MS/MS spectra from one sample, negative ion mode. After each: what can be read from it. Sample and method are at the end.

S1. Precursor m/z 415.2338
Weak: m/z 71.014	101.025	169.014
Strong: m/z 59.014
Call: Composition C21H35O8-; not identified further. Confidence 1.00. Energy setting: 27.5.

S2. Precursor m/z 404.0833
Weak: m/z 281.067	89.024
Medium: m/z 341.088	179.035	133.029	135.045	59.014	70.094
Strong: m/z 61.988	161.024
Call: Tentative composition C15H18NO12-. Confidence 0.63. Energy setting: 27.5.

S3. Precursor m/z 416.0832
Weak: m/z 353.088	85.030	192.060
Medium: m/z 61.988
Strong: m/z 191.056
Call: Tentative composition C16H18NO12-. Confidence 0.78. Energy setting: 27.5.

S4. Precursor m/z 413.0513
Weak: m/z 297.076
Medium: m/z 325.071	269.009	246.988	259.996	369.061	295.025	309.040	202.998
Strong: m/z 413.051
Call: Ion C20H13O10-, likely [M-H]- of C20H14O10; structure open. Confidence 0.99. Energy setting: 27.5.
Possible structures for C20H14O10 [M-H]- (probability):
- CCc1c(O)c2c(c(O)c1C(C)=O)C(=O)c1c(cc(O)c(C(=O)O)c1C(=O)O)C2=O 0.25
- other 0.75

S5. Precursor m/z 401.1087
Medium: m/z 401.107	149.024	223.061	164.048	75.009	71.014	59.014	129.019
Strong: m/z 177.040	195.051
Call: Composition C17H21O11-; not identified further. Class: Organooxygen compounds. Confidence 1.00. Energy setting: 27.5.

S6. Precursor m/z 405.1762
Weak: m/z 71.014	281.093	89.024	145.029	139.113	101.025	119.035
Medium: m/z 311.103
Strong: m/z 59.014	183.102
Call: Composition C18H29O10-; not identified further. Confidence 0.99. Energy setting: 27.5.

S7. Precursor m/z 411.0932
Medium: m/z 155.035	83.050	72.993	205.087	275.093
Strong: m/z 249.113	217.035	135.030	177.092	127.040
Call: Tentative composition C18H19O11-. Confidence 0.83. Energy setting: 27.5.

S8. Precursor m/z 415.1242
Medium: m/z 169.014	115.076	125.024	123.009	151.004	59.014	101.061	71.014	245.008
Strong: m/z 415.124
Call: Ion C18H23O11-, likely [M-H]- of C18H24O11; structure open. Confidence 0.95. Energy setting: 27.5.

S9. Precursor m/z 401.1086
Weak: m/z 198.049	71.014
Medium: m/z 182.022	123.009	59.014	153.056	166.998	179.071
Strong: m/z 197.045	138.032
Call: Composition C17H21O11-; not identified further. Class: Tannins. Confidence 1.00. Energy setting: 27.5.

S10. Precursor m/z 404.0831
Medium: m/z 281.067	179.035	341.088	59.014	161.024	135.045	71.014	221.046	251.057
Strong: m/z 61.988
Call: Level 4: C15H18NO12-. Energy setting: 27.5.

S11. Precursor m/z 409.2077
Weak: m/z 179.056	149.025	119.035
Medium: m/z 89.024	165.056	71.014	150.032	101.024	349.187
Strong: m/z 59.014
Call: Composition C18H33O10-; not identified further. Confidence 0.99. Energy setting: 27.5.

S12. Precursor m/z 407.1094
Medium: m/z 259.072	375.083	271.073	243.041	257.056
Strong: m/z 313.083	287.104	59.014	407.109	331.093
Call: Ion C18H19N2O9-, likely [M-H]- of C18H20N2O9; structure open. Confidence 0.93. Energy setting: 27.5.

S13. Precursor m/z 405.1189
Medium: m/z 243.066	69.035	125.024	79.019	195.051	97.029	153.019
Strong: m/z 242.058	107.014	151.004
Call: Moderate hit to trichocarpin, O=C(OCc1ccccc1)c1cc(O)ccc1OC1OC(CO)C(O)C(O)C1O; C20H22O9 as [M-H]-. The formula is firmer than the structure. Energy setting: 27.5.

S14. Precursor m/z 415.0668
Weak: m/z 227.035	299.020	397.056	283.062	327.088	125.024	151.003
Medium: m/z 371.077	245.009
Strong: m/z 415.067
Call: Ion C20H15O10-, likely [M-H]- of C20H16O10; structure open. Confidence 0.98. Energy setting: 27.5.

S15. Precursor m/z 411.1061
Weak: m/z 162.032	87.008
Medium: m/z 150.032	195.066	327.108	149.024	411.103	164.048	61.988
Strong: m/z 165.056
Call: Composition C16H24ClO10-; not identified further. Confidence 0.94. Energy setting: 27.5.

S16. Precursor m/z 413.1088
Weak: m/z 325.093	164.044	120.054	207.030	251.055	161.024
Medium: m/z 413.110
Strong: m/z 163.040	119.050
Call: Ion C18H21O11-, likely [M-H]- of C18H22O11; structure open. Class: Organooxygen compounds. Confidence 0.99. Energy setting: 27.5.

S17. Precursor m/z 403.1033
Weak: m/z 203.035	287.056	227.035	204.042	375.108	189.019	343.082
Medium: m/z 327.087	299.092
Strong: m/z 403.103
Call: Composition C20H19O9-; not identified further. Confidence 1.00. Energy setting: 27.5.

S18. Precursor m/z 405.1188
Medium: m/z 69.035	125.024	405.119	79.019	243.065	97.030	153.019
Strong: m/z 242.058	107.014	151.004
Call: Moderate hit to trichocarpin, O=C(OCc1ccccc1)c1cc(O)ccc1OC1OC(CO)C(O)C(O)C1O; C20H22O9 as [M-H]-. The formula is firmer than the structure. Energy setting: 27.5.

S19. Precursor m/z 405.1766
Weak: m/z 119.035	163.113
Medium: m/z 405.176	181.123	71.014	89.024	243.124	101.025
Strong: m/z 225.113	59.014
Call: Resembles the [M-H]- spectrum of 12:4+3O fatty acyl hexoside (O=C(O)CC1CCC(=O)C1CC=CCCOC1OC(CO)C(O)C(O)C1O, m/z 387.1661); the precursor differs by +H2O. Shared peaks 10, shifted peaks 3. Ion formula C18H29O10-. The formula is firmer than the structure. Energy setting: 27.5.

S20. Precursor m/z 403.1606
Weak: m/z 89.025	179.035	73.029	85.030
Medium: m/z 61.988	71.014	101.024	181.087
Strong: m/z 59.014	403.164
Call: Composition C18H27O10-; not identified further. Confidence 1.00. Energy setting: 27.5.

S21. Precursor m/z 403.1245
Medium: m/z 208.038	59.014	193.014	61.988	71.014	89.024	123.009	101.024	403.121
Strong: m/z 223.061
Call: Composition C17H23O11-; not identified further. Confidence 1.00. Energy setting: 27.5.

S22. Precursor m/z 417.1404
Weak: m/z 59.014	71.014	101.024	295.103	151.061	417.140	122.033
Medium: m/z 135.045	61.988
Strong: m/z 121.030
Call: Composition C18H25O11-; not identified further. Confidence 0.99. Energy setting: 27.5.

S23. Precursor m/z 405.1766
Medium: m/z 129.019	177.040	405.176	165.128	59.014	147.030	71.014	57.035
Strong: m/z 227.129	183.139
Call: Composition C18H29O10-; not identified further. Confidence 1.00. Energy setting: 27.5.

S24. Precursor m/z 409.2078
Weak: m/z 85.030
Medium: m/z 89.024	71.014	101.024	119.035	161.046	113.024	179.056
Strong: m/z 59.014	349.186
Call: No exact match. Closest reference: 2-(hydroxymethyl)-6-(6-hydroxy-6-methyl-3-propan-2-ylcyclohex-3-en-1-yl)oxyoxane-3,4,5-triol, CC(C)C1=CCC(C)(O)C(OC2OC(CO)C(O)C(O)C2O)C1 ([M+CH3COO]- 391.1974), shifted by +18.0106 (+H2O). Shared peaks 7, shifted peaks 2. Ion formula C18H33O10-. The link is tentative. Energy setting: 27.5.

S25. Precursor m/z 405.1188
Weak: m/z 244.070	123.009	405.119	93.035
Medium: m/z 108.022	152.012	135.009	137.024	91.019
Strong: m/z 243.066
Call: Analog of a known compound (O=C(Cc1ccccc1)c1ccc(OC2OC(CO)C(O)C(O)C2O)cc1O); mass difference +15.9949, +O. (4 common, 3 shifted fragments) So [M-H]- of C20H22O9. The scaffold is a hypothesis. Energy setting: 27.5.

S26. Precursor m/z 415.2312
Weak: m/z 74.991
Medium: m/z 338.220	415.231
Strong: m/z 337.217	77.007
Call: Composition C25H35O3S-; not identified further. Confidence 0.92. Energy setting: 27.5.

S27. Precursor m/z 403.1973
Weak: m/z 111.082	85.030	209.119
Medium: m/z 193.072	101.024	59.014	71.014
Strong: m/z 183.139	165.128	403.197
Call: Ion C19H31O9-, likely [M-H]- of C19H32O9; structure open. Confidence 0.95. Energy setting: 27.5.

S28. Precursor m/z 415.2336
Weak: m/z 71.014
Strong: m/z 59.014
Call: Composition C21H35O8-; not identified further. Confidence 1.00. Energy setting: 27.5.

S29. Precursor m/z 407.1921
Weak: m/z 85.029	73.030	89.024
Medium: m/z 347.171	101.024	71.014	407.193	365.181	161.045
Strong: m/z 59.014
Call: Composition C18H31O10-; not identified further. Confidence 1.00. Energy setting: 27.5.

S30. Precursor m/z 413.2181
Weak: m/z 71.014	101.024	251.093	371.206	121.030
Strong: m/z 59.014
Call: Ion C21H33O8-, likely [M-H]- of C21H34O8; structure open. Confidence 0.97. Energy setting: 27.5.
Possible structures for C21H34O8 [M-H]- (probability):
- CC(=O)OC1C(OC(C)CCC2C(C)=CC(=O)CC2(C)C)OC(CO)C(O)C1O (in silico) 0.10
- other 0.90

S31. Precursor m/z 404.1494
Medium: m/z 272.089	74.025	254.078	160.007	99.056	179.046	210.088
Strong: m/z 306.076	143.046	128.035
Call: Composition C16H26N3O7S-; not identified further. Class: Carboxylic acids and derivatives. Confidence 0.98. Energy setting: 27.5.

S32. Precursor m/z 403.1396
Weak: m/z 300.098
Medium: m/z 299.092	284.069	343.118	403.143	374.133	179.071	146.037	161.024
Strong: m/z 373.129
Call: Composition C21H23O8-; not identified further. Confidence 1.00. Energy setting: 27.5.

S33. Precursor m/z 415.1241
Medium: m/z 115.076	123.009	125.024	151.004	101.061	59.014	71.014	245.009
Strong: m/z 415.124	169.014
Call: Ion C18H23O11-, likely [M-H]- of C18H24O11; structure open. Confidence 0.96. Energy setting: 27.5.

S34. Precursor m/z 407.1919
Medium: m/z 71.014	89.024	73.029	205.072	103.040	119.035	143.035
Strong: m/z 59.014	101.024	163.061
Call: Ion C18H31O10-, likely [M-H]- of C18H32O10; structure open. Confidence 0.99. Energy setting: 27.5.
Possible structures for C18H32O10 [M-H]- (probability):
- CCC=CCCOC1OC(COC2OC(C)C(O)C(O)C2O)C(O)C(O)C1O 0.43
- other 0.57

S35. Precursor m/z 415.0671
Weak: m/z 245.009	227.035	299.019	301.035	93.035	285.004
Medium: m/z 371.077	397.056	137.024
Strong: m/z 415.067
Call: Ion C20H15O10-, likely [M-H]- of C20H16O10; structure open. Confidence 0.96. Energy setting: 27.5.

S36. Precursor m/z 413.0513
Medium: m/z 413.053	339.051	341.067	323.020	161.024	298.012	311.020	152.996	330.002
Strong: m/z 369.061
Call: Ion C20H13O10-, likely [M-H]- of C20H14O10; structure open. Confidence 0.98. Energy setting: 27.5.

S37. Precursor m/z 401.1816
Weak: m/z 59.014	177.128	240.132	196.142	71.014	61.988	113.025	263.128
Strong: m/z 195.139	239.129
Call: Ion C19H29O9-, likely [M-H]- of C19H30O9; structure open. Confidence 0.98. Energy setting: 27.5.

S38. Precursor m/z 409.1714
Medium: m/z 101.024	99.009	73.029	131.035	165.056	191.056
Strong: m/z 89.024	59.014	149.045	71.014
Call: Ion C17H29O11-, likely [M-H]- of C17H30O11; structure open. Confidence 0.96. Energy setting: 27.5.

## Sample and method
Source given for the study: Rosa multiflora
Acquired on: Q Exactive
Data set: Reference metabolome of Rosa multiflora, several tissues, redundant spectra removed
